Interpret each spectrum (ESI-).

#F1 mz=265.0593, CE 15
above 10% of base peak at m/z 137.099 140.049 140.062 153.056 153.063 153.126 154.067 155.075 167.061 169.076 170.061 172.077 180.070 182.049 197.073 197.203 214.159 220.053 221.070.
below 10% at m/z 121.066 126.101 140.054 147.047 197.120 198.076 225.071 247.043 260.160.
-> C13H10N2NaO3-; most likely C13H12N2O3 as [M+Na-2H]-. No structure assigned. This ion alone may not settle the call. Observed at 5.7 min.
Peak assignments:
140.049: C8H7NNa-
154.067: C11H8N-
167.061: C11H7N2- (C2H3NaO3 lost)
169.076: C11H9N2- (C2HNaO3 lost)
170.061: C11H8NO- (C2H2NNaO2 lost)
172.077: C11H10NO- (C2NNaO2 lost)
197.073: C12H9N2O- (CHNaO2 lost)
221.070: C12H10N2NaO- (CO2 lost)

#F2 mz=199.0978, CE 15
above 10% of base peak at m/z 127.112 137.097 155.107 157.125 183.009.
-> C10H15O4-; most likely C10H16O4 as [M-H]-. No structure assigned. Observed at 5.5 min.
Chance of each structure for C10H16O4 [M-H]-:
2,7-dimethyloct-4-enedioic acid, CC(CC=CCC(C)C(=O)O)C(=O)O, p=28%
other, p=72%
Peak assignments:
127.112: C8H15O- (C2O3 lost)
137.097: C9H13O- (CH2O3 lost)
155.107: C9H15O2- (CO2 lost)

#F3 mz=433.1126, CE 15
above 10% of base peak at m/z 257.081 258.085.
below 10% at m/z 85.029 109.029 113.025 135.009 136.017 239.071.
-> C21H21O10-; most likely C21H22O10 as [M-H]-. No structure assigned. Observed at 6.1 min.
Peak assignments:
85.029: C4H5O2-
109.029: C6H5O2-
113.025: C5H5O3-
239.071: C15H11O3-
257.081: C15H13O4-

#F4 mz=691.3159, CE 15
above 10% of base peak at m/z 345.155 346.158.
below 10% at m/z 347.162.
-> Unassigned. Observed at 4.9 min.

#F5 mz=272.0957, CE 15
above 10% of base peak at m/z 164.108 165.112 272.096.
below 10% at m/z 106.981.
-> C12H18NO4S-; most likely C12H19NO4S as [M-H]-. No structure assigned. Observed at 5.7 min.
Peak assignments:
106.981: C2H3O3S-
164.108: C10H14NO-
272.096: precursor

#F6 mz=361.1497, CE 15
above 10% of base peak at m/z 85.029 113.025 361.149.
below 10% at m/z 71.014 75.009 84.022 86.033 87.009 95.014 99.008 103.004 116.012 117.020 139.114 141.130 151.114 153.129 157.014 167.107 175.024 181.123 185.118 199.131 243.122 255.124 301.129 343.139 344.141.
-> Level 4: C16H25O9-. Observed at 4.6 min.
Peak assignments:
71.014: C3H3O2-
75.009: C2H3O3-
85.029: C4H5O2-
87.009: C3H3O3-
95.014: C5H3O2-
99.008: C4H3O3-
103.004: C3H3O4-
113.025: C5H5O3-
117.020: C4H5O4-
139.114: C9H15O-
151.114: C10H15O-
153.129: C10H17O-
157.014: C6H5O5-
167.107: C10H15O2-
175.024: C6H7O6-
181.123: C11H17O2-
185.118: C10H17O3-
243.122: C12H19O5-
255.124: C13H19O5-
301.129: C14H21O7- (C2H4O2 lost)
343.139: C16H23O8- (H2O lost)
361.149: precursor

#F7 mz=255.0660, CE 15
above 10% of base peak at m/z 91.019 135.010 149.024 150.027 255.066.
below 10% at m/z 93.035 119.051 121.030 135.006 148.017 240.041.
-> Level 3: C15H12O4 | [M-H]- | Dihydrodaidzein or isomer | O=C1c2ccc(O)cc2OCC1c1ccc(O)cc1. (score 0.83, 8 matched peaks). Observed at 5.7 min.
Peak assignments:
93.035: C6H5O-
119.051: C8H7O-
121.030: C7H5O2-
149.024: C8H5O3-
255.066: precursor

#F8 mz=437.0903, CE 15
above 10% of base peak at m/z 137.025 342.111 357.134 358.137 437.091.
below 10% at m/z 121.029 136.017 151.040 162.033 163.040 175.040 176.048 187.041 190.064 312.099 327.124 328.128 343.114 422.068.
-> C20H21O9S-; most likely C20H22O9S as [M-H]-. No structure assigned. Observed at 5.0 min.
Chance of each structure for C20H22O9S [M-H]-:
COc1cc(C2OCC3C(c4ccc(OS(=O)(=O)O)c(OC)c4)OCC23)ccc1O, p=18%
other, p=82%
Peak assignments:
121.029: C7H5O2-
137.025: C7H5O3-
151.040: C8H7O3-
163.040: C9H7O3-
175.040: C10H7O3-
327.124: C19H19O5-
357.134: C20H21O6- (SO3 lost)
437.091: precursor

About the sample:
Instrument: Waters SYNAPT G2-S
